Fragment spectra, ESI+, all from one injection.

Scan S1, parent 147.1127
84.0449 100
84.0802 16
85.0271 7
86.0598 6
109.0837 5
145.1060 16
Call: Composition C6H15N2O2+; not identified further. Elutes at 0.2 min.
Peak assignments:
  84.0449 = C4H6NO+ loss of C2H9NO
  84.0802 = C5H10N+ loss of CH5NO2
  86.0598 = C4H8NO+ loss of C2H7NO

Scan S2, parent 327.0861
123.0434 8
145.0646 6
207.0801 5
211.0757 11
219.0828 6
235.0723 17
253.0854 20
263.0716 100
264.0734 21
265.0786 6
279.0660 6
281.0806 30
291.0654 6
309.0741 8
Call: Likely formula C18H14O6 ([M+H]+, ion C18H15O6+). Elutes at 3.0 min.
Peak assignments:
  145.0646 = C10H9O+
  207.0801 = C15H11O+
  211.0757 = C14H11O2+
  253.0854 = C16H13O3+ loss of C2H2O3
  263.0716 = C17H11O3+ loss of CH2O2 + H2O
  279.0660 = C17H11O4+ loss of CH4O2
  281.0806 = C17H13O4+ loss of CH2O2
  291.0654 = C18H11O4+ loss of 2 H2O
  309.0741 = C18H13O5+ loss of H2O

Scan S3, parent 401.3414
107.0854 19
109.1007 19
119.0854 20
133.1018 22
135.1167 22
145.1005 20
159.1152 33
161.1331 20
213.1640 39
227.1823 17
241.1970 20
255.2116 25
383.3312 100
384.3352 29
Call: Composition C27H45O2+; not identified further. Class: Steroids and steroid derivatives. Elutes at 5.4 min.
Ranked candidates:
  5beta-cholestane-3alpha,7alpha,12alpha,26-tetrol, CC(CO)CCCC(C)C1CCC2C3C(O)CC4CC(O)CCC4(C)C3CC(O)C12C as [M+H-2H2O]+ 0.10
  CC(CO)CCCC(C)C1(C)CCC2=C1CCC1C2CC=C2CC(O)CCC21C as [M+H]+ 0.09
  C=C1CCC(O)CC1=CC=C1CCCC2(C)C1CCC2C(C)CCCC(C)CO as [M+H]+ 0.09
  Colestolone, CC(C)CCCC(C)C1CC(=O)C2=C3CCC4CC(O)CCC4(C)C3CCC21C as [M+H]+ 0.08
  27alpha-Hydroxy-8-dehydrocholesterol, CC(CO)CCCC(C)C1CCC2C3=C(CCC21C)C1(C)CCC(O)CC1=CC3 as [M+H]+ 0.07
  other 0.57
Peak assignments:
  107.0854 = C8H11+
  109.1007 = C8H13+
  119.0854 = C9H11+
  133.1018 = C10H13+
  135.1167 = C10H15+
  145.1005 = C11H13+
  161.1331 = C12H17+
  213.1640 = C16H21+
  255.2116 = C19H27+
  383.3312 = C27H43O+ loss of H2O

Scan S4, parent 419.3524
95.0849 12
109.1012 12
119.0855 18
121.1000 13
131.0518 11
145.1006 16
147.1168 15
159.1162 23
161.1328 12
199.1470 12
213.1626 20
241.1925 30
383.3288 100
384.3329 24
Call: Composition C27H47O3+; not identified further. Class: Steroids and steroid derivatives. Elutes at 5.4 min.
Peak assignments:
  95.0849 = C7H11+
  109.1012 = C8H13+
  119.0855 = C9H11+
  145.1006 = C11H13+
  147.1168 = C11H15+
  159.1162 = C12H15+
  161.1328 = C12H17+
  199.1470 = C15H19+
  213.1626 = C16H21+
  383.3288 = C27H43O+ loss of 2 H2O

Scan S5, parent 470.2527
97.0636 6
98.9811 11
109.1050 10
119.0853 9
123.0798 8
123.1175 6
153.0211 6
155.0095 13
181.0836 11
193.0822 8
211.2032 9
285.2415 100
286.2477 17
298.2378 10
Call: Composition C20H41NO9P+; not identified further. Class: Glycerophospholipids. Elutes at 5.7 min.
Peak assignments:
  119.0853 = C9H11+
  123.0798 = C8H11O+
  123.1175 = C9H15+
  155.0095 = C3H8O5P+
  285.2415 = C17H33O3+
  298.2378 = C17H32NO3+

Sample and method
Source: Ceratotherium simum simum
Instrument: maXis
Preparation in this study: Fecal extracts from a standard methanol extraction; C18 reversed-phase UHPLC with positive-mode LC-MS/MS on a Bruker maXis Impact.
Study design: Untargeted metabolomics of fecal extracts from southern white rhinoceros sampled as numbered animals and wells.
Run details: material: feces; extract: methanol; method: C18 RP-UHPLC, positive mode, Bruker maXis Impact
Project: SD Zoo - TheWilds - Maxis
Tags: Rhino, fecal
MassIVE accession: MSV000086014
